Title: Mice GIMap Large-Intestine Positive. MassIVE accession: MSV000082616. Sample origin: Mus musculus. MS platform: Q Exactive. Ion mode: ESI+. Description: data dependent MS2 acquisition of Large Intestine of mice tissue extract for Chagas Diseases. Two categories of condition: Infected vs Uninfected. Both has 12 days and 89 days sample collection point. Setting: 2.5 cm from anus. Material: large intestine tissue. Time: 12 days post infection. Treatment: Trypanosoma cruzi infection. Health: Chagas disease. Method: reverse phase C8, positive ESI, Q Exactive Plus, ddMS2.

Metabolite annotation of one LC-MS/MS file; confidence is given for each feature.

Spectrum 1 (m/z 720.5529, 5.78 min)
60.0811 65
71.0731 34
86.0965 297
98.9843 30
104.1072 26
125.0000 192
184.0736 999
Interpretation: Lipid: PC 31:0 (C39H78NO8P, [M+H]+).
Peak assignments: 60.0811: C3H10N+; 86.0965: C5H12N+; 125.0000: C2H6O4P+; 184.0736: C5H15NO4P+

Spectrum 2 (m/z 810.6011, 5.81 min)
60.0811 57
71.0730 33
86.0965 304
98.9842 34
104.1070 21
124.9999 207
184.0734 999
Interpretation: [M+H]+ of PC 38:4, C46H84NO8P (rule-based lipid annotation). Only the total of carbons and double bonds is known.
Peak assignments: 60.0811: C3H10N+; 86.0965: C5H12N+; 124.9999: C2H6O4P+; 184.0734: C5H15NO4P+

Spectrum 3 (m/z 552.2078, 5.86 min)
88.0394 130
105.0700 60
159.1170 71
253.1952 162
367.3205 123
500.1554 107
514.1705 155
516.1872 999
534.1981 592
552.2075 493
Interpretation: Precursor ion composition C26H34NO12+; no structure assigned.
Peak assignments: 88.0394: C3H6NO2+; 105.0700: C8H9+; 159.1170: C12H15+; 253.1952: C19H25+; 500.1554: C25H26NO10+ (loss of CH8O2); 516.1872: C26H30NO10+ (loss of 2 H2O); 534.1981: C26H32NO11+ (loss of H2O); 552.2075: C26H34NO12+ (precursor)

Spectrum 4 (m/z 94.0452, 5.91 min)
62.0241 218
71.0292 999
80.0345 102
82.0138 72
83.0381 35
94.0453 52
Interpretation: Unknown.

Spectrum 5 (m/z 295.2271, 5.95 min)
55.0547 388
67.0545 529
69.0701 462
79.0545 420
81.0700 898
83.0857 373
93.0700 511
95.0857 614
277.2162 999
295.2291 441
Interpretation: Composition C18H31O3+; not identified further.
Peak assignments: 55.0547: C4H7+; 67.0545: C5H7+; 69.0701: C5H9+; 79.0545: C6H7+; 81.0700: C6H9+; 83.0857: C6H11+; 93.0700: C7H9+; 95.0857: C7H11+; 277.2162: C18H29O2+ (loss of H2O); 295.2291: C18H31O3+ (precursor)
